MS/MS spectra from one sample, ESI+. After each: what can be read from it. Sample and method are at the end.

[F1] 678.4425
strong (>30%): 87.044 [C4H7O2+] 103.039 [C4H7O3+] 233.190 [C16H25O+] 277.216 [C18H29O2+]
medium (5-30%): 89.060 [C4H9O2+] 121.065 [C8H9O+] 133.086 [C6H13O3+] 147.080 [C10H11O+] 165.091 [C10H13O2+] 184.073 [C9H12O4+•]
Call: C34H64NO12+; most likely C34H60O12 as [M+NH4]+. No structure assigned. Estimated probability 0.98. RT 1128 s.
Chance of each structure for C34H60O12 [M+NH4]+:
0.13 CC(C)(C)CC(C)(C)c1ccc(OCCOCCOCCOCCOCCOCCOCCOCCOCCOCC(=O)O)cc1 (in silico)
0.09 CCCCCCCCc1ccc(OCCOCCOCCOCCOCCOCCOCCOCCOCCOCC(=O)O)cc1
0.78 not listed

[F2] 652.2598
strong (>30%): 117.054 [C5H9O3+] 149.023 [C8H5O3+] 163.039 [C9H7O3+] 189.055 [C11H9O3+] 193.050 [C10H9O4+] 283.080 [C13H15O7+] 295.118 [C15H19O6+] 309.099 [C18H15NO4+•] 323.113 [C16H19O7+]
medium (5-30%): 341.064
Call: Composition C31H42NO14+; not identified further. Estimated probability 0.95. RT 980 s.

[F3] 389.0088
strong (>30%): 166.005 [C8H5ClNO+] 214.934 262.074 [C16H10N2O2+•] 297.043 [C16H10ClN2O2+ loss of C2HClO2] 298.050 [C16H11ClN2O2+•]
medium (5-30%): 167.013 261.066 [C16H9N2O2+ loss of C2H2Cl2O2] 333.019 [C16H11Cl2N2O2+ loss of C2O2] 373.030 374.034
Call: C18H11Cl2N2O4+; most likely C18H10Cl2N2O4 as [M+H]+. No structure assigned. Estimated probability 0.93. RT 979 s.

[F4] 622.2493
strong (>30%): 117.055 [C5H9O3+] 149.023 [C8H5O3+] 163.039 [C9H7O3+] 193.050 [C10H9O4+] 217.086 [C13H13O3+] 341.066 [C18H13O7+]
medium (5-30%): 283.081 [C13H15O7+] 323.149 [C17H23O6+] 385.091 [C20H17O8+] 415.140 [C22H23O8+]
Call: C30H40NO13+; most likely C30H36O13 as [M+NH4]+. No structure assigned. Estimated probability 0.97. RT 1029 s.

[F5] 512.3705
strong (>30%): 104.107 [C5H14NO+] 184.073 [C5H15NO4P+]
medium (5-30%): 86.096 [C5H12N+] 105.110 125.000 [C2H6O4P+]
weak (<5%): 60.081 97.101 181.026 185.077 512.371 [C25H55NO7P+ (precursor)]
Call: Composition C25H55NO7P+; not identified further. Estimated probability 0.99. RT 1084 s.

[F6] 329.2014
strong (>30%): 329.201 [C23H25N2+ (precursor)]
medium (5-30%): 314.178 [C22H22N2+•] 327.186
weak (<5%): 158.097 [C11H12N+ loss of C12H13N] 189.079 313.170 [C22H21N2+ loss of CH4] 314.133 314.146
Call: Best ion formula, uncertain: C23H25N2+. Estimated probability 0.87. RT 862 s.

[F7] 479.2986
strong (>30%): 375.250 [C21H36NaO4+ loss of C4H8O3] 421.256 [C22H38NaO6+ loss of C3H6O] 479.300 [C25H44NaO7+ (precursor)]
medium (5-30%): 127.038 145.102 317.210
weak (<5%): 121.101 135.080 280.962 461.295
Call: C25H44NaO7+; most likely C25H44O7 as [M+Na]+. No structure assigned. Estimated probability 0.94. RT 1138 s.

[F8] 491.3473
strong (>30%): 100.112 [C6H14N+] 182.117 [C10H16NO2+] 199.144 [C10H19N2O2+] 200.128 [C10H18NO3+] 231.170 [C11H23N2O3+] 248.164 [C15H22NO2+] 304.227 [C19H30NO2+ loss of C9H17NO3] 347.196 [C19H27N2O4+ loss of C9H20O] 403.259 [C23H35N2O4+ loss of C5H12O]
medium (5-30%): 219.174 [C15H23O+]
Call: C28H47N2O5+; most likely C28H46N2O5 as [M+H]+. No structure assigned. Estimated probability 0.99. RT 1047 s.
Chance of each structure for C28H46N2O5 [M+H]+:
0.13 COC(=O)CCC(=O)NCCCCCCNC(=O)CCc1cc(C(C)(C)C)c(O)c(C(C)(C)C)c1 (in silico)
0.87 not listed

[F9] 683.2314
strong (>30%): 539.152 [C26H28NaO11+ loss of C7H12O3]
medium (5-30%): 73.064 [C4H9O+] 163.039 [C9H7O3+] 184.073 186.221 217.085 [C13H13O3+] 257.079 [C13H14NaO4+] 305.063 [C13H14NaO7+] 351.148 539.086
Call: C33H40NaO14+; most likely C33H40O14 as [M+Na]+. No structure assigned. Estimated probability 0.94. RT 1158 s.

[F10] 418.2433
strong (>30%): 201.112 [C10H17O4+] 359.034 401.217 [C20H33O8+ loss of NH3]
medium (5-30%): 111.044 [C6H7O2+] 129.055 [C6H9O3+] 147.065 [C6H11O4+] 183.101 [C10H15O3+] 255.159 [C14H23O4+ loss of C6H13NO4] 273.170 [C14H25O5+ loss of C6H11NO3]
weak (<5%): 101.060 [C5H9O2+]
Call: Composition C20H36NO8+; not identified further. Estimated probability 1.00. RT 995 s.

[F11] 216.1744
strong (>30%): 216.175 [C15H22N+ (precursor)]
medium (5-30%): 174.128 [C12H16N+ loss of C3H6]
weak (<5%): 132.081 [C9H10N+ loss of C6H12] 158.096 [C11H12N+ loss of C4H10] 160.112 173.120
Call: Composition C15H22N+; not identified further. Estimated probability 1.00. RT 1073 s.

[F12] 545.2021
strong (>30%): 149.023 [C8H5O3+] 193.050 [C10H9O4+]
medium (5-30%): 189.055 [C11H9O3+] 233.081 [C13H13O4+] 341.066 [C18H13O7+] 359.076 [C18H15O8+ loss of C10H18O3] 385.092 [C20H17O8+ loss of C8H16O3] 429.118 [C22H21O9+ loss of C6H12O2]
weak (<5%): 163.039 207.065 [C11H11O4+]
Call: Composition C28H33O11+; not identified further. Estimated probability 0.97. RT 841 s.

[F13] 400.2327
strong (>30%): 161.133 [C12H17+] 185.132 [C14H17+] 245.154
medium (5-30%): 105.070 [C8H9+] 119.085 [C9H11+] 133.101 [C10H13+] 143.086 [C11H11+] 145.101 [C11H13+] 199.148 [C15H19+] 203.143 [C14H19O+ loss of C6H15NO6]
Call: C20H34NO7+; most likely C20H30O7 as [M+NH4]+. No structure assigned. Estimated probability 0.99. RT 952 s.

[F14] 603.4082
strong (>30%): 561.362 [C27H54NaO10+ loss of C3H6]
medium (5-30%): 562.365
Call: Composition C30H60NaO10+; not identified further. This ion alone may not settle the call. Estimated probability 0.94. RT 1110 s.

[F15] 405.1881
strong (>30%): 361.199 [C19H30NaO5+ loss of CO2] 405.188 [C20H30NaO7+ (precursor)]
medium (5-30%): 161.133 [C12H17+] 241.156 [C15H22NaO+ loss of C5H8O6] 285.146 [C16H22NaO3+ loss of C4H8O4] 301.178 [C17H26NaO3+ loss of C3H4O4] 345.167 [C18H26NaO5+ loss of C2H4O2]
weak (<5%): 145.101 185.133 [C14H17+] 361.143
Call: C20H30NaO7+; most likely C20H30O7 as [M+Na]+. No structure assigned. Estimated probability 0.99. RT 956 s.

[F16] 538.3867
strong (>30%): 104.107 [C5H14NO+] 184.074 [C5H15NO4P+]
medium (5-30%): 86.096 [C5H12N+] 125.000 [C2H6O4P+]
weak (<5%): 60.081 81.070 105.110 181.026 185.077 538.391 [C27H57NO7P+ (precursor)]
Call: Lipid: LPC 19:0 (C27H56NO7P, [M+H]+). RT 1123 s.

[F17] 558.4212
strong (>30%): 59.049 [C3H7O+] 117.091 [C6H13O2+]
medium (5-30%): 57.033 [C3H5O+] 114.055 115.076 [C6H11O2+] 117.055 [C5H9O3+] 265.071 472.313 [C21H46NO10+ loss of C6H14] 490.326 526.155
Call: Composition C27H60NO10+; not identified further. Class: Organooxygen compounds. Estimated probability 0.99. RT 866 s.

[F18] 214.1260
strong (>30%): 102.001 [C3H4NOS+ loss of C8H16] 214.126 [C11H20NOS+ (precursor)]
medium (5-30%): 57.070 [C4H9+ loss of C7H11NOS] 71.085 [C5H11+ loss of C6H9NOS]
weak (<5%): 103.005 141.001 158.027 168.057
Call: Composition C11H20NOS+; not identified further. Estimated probability 1.00. RT 912 s.

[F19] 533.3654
strong (>30%): 157.086 [C8H13O3+] 349.183 [C14H30NaO8+ loss of C12H24O] 403.171 417.124
medium (5-30%): 149.023 [C8H5O3+] 153.017 251.091
Call: C26H54NaO9+; most likely C26H54O9 as [M+Na]+. No structure assigned. This ion alone may not settle the call. Estimated probability 0.92. RT 961 s.

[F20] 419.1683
strong (>30%): 149.023 [C8H5O3+] 217.086 [C13H13O3+]
medium (5-30%): 69.070 [C5H9+] 99.008 [C4H3O3+] 167.034 [C8H7O4+] 235.097 [C13H15O4+ loss of C7H13NaO4] 419.168 [C20H28NaO8+ (precursor)]
weak (<5%): 150.027 185.081 218.089
Call: Composition C20H28NaO8+; not identified further. This ion alone may not settle the call. Estimated probability 0.92. RT 948 s.

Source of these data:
Source given for the study: environmental samples
Acquired on: Q Exactive
Preparation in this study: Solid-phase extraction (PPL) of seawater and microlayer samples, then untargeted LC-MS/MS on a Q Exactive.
Material: total organic matter
Extract: solid-phase extraction (PPL)
Setting: seaspray mesocosm
Project: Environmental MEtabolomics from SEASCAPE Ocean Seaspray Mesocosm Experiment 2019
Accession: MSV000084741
